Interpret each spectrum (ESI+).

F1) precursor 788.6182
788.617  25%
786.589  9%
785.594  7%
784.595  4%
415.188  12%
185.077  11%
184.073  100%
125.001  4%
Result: PC 36:1, C44H86NO8P, [M+H]+; phosphatidylcholine by its class-specific fragments. Elutes at 12.6 min.
Peak assignments: 788.617: C44H87NO8P+ (precursor) | 125.001: C2H6O4P+

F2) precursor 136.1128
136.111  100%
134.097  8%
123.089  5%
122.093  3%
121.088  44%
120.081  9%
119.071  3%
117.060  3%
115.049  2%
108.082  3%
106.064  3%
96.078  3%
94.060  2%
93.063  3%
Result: Composition C9H14N+; not identified further. Elutes at 13.1 min.
Peak assignments: 136.111: C9H14N+ (precursor) | 120.081: C8H10N+ (loss of CH4) | 108.082: C7H10N+ (loss of C2H4) | 106.064: C7H8N+ (loss of C2H6)

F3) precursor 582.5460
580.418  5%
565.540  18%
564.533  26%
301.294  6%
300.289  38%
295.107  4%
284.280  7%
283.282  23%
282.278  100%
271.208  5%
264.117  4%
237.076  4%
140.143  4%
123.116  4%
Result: Ion C36H72NO4+, likely [M+H]+ of C36H71NO4; structure open. Elutes at 12.3 min.
Peak assignments: 564.533: C36H70NO3+ (loss of H2O) | 300.289: C18H38NO2+ | 282.278: C18H36NO+ | 271.208: C19H27O+ | 123.116: C9H15+

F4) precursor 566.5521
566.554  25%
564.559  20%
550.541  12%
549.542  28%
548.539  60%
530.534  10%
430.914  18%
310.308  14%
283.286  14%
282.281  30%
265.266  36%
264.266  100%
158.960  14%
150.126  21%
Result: Level 3: Cer 18:1;O2/18:0 | C36H71NO3 | [M+H]+. Elutes at 13.8 min.
Peak assignments: 566.554: C36H72NO3+ (precursor) | 548.539: C36H70NO2+ (loss of H2O) | 530.534: C36H68NO+ (loss of 2 H2O) | 310.308: C20H40NO+ | 282.281: C18H36NO+ | 264.266: C18H34N+ | 150.126: C10H16N+

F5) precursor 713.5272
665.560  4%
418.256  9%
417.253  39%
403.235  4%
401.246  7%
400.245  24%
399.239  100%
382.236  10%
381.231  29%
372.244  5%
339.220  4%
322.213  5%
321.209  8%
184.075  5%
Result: No annotation. Elutes at 11.9 min.

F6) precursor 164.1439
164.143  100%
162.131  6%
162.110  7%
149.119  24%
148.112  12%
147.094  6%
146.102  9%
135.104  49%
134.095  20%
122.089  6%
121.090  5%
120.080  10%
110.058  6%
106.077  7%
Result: Ion C11H18N+, likely [M+H]+ of C11H17N; structure open. Likely class: Pyridines and derivatives. Elutes at 13.0 min.
Peak assignments: 164.143: C11H18N+ (precursor) | 148.112: C10H14N+ (loss of CH4) | 134.095: C9H12N+ (loss of C2H6) | 120.080: C8H10N+ (loss of C3H8)

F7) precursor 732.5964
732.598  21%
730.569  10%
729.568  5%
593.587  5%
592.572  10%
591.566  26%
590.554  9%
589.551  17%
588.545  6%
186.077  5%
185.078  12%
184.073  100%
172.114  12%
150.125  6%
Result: Level 3: PC O-33:1 | C41H82NO7P | [M+H]+. Elutes at 13.2 min.
Peak assignments: 593.587: C39H77O3+ | 591.566: C39H75O3+ | 588.545: C35H75NO3P+ | 184.073: C5H15NO4P+

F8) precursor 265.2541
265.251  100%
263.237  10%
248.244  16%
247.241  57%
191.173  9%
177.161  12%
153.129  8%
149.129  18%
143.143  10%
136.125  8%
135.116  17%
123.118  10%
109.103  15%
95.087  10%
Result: Composition C18H33O+; not identified further. Elutes at 11.9 min.
Peak assignments: 265.251: C18H33O+ (precursor) | 247.241: C18H31+ (loss of H2O) | 177.161: C13H21+ (loss of C5H12O) | 153.129: C10H17O+ | 143.143: C9H19O+ | 135.116: C10H15+ | 123.118: C9H15+ | 109.103: C8H13+ | 95.087: C7H11+

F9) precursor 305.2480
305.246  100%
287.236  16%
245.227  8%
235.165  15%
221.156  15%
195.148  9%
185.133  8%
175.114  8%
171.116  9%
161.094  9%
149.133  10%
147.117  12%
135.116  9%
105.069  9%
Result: Composition C20H33O2+; not identified further. Elutes at 11.8 min.
Peak assignments: 305.246: C20H33O2+ (precursor) | 287.236: C20H31O+ (loss of H2O) | 245.227: C18H29+ (loss of C2H4O2) | 221.156: C14H21O2+ (loss of C6H12) | 161.094: C11H13O+ | 149.133: C11H17+ | 147.117: C11H15+ | 135.116: C10H15+ | 105.069: C8H9+

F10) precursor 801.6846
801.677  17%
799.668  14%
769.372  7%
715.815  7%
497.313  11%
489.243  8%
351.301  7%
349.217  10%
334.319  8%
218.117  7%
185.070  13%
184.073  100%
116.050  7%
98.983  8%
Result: sphingomyelin; SM 41:1;O2; C46H93N2O6P; [M+H]+. Elutes at 11.8 min.
Peak assignments: 801.677: C46H94N2O6P+ (precursor) | 218.117: C13H16NO2+ | 184.073: C5H15NO4P+ | 116.050: C8H6N+ | 98.983: H4O4P+

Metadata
Source given for the study: mixed oral bacterial isolates
MS platform: maXis
Preparation in this study: Biofilm ethyl acetate extraction, then acetonitrile/methanol; UHPLC Kinetex C18 with maXis qTOF, positive ESI, m/z 100-2000, data-dependent MS/MS.
Material: biofilm extract
Study: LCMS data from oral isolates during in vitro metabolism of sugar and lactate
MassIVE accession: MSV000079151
